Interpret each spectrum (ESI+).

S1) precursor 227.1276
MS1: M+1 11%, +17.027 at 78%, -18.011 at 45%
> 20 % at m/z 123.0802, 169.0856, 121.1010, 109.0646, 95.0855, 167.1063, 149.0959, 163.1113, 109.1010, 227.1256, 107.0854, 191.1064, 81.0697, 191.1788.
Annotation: Ion formula C12H19O4+; adduct and structure open. RT = 273 s Energy setting: 32.
Peak formulas, by exact mass: 227.1256: precursor; 191.1064: C12H15O2+ (2 H2O lost); 169.0856: C9H13O3+ (C3H6O lost); 167.1063: C10H15O2+ (C2H4O2 lost); 163.1113: C11H15O+ (CH2O2 + H2O lost); 149.0959: C10H13O+ (C2H6O3 lost); 109.1010: C8H13+; 109.0646: C7H9O+; 107.0854: C8H11+; 95.0855: C7H11+; 81.0697: C6H9+

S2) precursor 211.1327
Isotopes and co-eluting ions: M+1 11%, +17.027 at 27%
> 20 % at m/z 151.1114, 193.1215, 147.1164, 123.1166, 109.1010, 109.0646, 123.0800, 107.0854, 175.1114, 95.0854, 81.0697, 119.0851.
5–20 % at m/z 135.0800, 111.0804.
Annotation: Ion formula C12H19O3+; adduct and structure open. RT = 275 s Energy setting: 32.
Peak formulas, by exact mass: 193.1215: C12H17O2+ (H2O lost); 175.1114: C12H15O+ (2 H2O lost); 151.1114: C10H15O+ (C2H4O2 lost); 147.1164: C11H15+ (CH2O2 + H2O lost); 135.0800: C9H11O+ (C3H8O2 lost); 119.0851: C9H11+ (C3H8O3 lost); 111.0804: C7H11O+; 109.1010: C8H13+; 109.0646: C7H9O+; 107.0854: C8H11+; 95.0854: C7H11+; 81.0697: C6H9+

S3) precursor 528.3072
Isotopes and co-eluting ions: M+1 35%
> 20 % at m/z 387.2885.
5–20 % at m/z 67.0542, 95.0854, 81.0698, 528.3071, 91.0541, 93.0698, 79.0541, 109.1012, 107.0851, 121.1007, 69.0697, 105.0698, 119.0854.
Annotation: Lipid: LPE 22:5 (C27H46NO7P, [M+H]+). The chain is known only by its carbons and double bonds. RT = 275 s Energy setting: 32.
Peak formulas, by exact mass: 528.3071: precursor; 387.2885: C25H39O3+; 119.0854: C9H11+; 109.1012: C8H13+; 107.0851: C8H11+; 105.0698: C8H9+; 95.0854: C7H11+; 93.0698: C7H9+; 91.0541: C7H7+; 81.0698: C6H9+; 79.0541: C6H7+; 69.0697: C5H9+; 67.0542: C5H7+

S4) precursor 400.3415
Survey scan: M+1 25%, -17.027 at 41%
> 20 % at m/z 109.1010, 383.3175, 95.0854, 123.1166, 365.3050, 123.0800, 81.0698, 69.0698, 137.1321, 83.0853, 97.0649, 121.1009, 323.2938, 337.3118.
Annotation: C23H46NO4+; most likely C23H42O4 as [M+NH4]+. No structure assigned. RT = 275 s Energy setting: 32.
Peak formulas, by exact mass: 365.3050: C23H41O3+ (H2O + NH3 lost); 323.2938: C21H39O2+ (C2H7NO2 lost); 137.1321: C10H17+; 109.1010: C8H13+; 97.0649: C6H9O+; 95.0854: C7H11+; 83.0853: C6H11+; 81.0698: C6H9+; 69.0698: C5H9+

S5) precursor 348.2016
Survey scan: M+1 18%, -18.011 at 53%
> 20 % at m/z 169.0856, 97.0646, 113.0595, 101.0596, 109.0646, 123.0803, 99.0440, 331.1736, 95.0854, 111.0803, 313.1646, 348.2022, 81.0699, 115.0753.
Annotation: C16H30NO7+; most likely C16H26O7 as [M+NH4]+. No structure assigned. RT = 274 s Energy setting: 32.
Peak formulas, by exact mass: 348.2022: precursor; 331.1736: C16H27O7+ (NH3 lost); 313.1646: C16H25O6+ (H2O + NH3 lost); 169.0856: C9H13O3+; 115.0753: C6H11O2+; 113.0595: C6H9O2+; 111.0803: C7H11O+; 109.0646: C7H9O+; 101.0596: C5H9O2+; 99.0440: C5H7O2+; 97.0646: C6H9O+; 95.0854: C7H11+; 81.0699: C6H9+

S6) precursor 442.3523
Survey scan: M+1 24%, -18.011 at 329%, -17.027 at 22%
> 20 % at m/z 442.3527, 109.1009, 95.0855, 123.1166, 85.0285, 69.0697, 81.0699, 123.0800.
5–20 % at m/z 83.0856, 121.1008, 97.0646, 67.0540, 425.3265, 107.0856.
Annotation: Lipid: CAR 18:1;O (C25H47NO5, [M+H]+). RT = 274 s Energy setting: 32.
Peak formulas, by exact mass: 442.3527: precursor; 425.3265: C25H45O5+ (NH3 lost); 109.1009: C8H13+; 107.0856: C8H11+; 97.0646: C6H9O+; 95.0855: C7H11+; 85.0285: C4H5O2+; 83.0856: C6H11+; 81.0699: C6H9+; 69.0697: C5H9+; 67.0540: C5H7+

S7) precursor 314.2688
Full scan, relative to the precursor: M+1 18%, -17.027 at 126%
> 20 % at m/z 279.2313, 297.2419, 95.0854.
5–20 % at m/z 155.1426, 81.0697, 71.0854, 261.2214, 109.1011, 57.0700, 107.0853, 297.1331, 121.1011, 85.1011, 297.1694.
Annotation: Ion formula C18H36NO3+; adduct and structure open. RT = 273 s Energy setting: 32.
Peak formulas, by exact mass: 297.2419: C18H33O3+ (NH3 lost); 279.2313: C18H31O2+ (H2O + NH3 lost); 261.2214: C18H29O+ (2 H2O + NH3 lost); 155.1426: C10H19O+; 109.1011: C8H13+; 107.0853: C8H11+; 95.0854: C7H11+; 85.1011: C6H13+; 81.0697: C6H9+; 71.0854: C5H11+; 57.0700: C4H9+

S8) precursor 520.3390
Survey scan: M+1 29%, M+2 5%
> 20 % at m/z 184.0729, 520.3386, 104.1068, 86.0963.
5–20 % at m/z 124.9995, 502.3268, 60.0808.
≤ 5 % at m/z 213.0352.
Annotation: Level 3: LPC 18:2 | C26H50NO7P | [M+H]+. RT = 275 s Energy setting: 32.
Peak formulas, by exact mass: 520.3386: precursor; 502.3268: C26H49NO6P+ (H2O lost); 184.0729: C5H15NO4P+; 124.9995: C2H6O4P+; 104.1068: C5H14NO+; 86.0963: C5H12N+; 60.0808: C3H10N+

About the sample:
Sample origin: Mus musculus
Instrument: Thermo Q Exactive HF hybrid Orbitrap
Medium: standard chow diet
Material: liver
Project: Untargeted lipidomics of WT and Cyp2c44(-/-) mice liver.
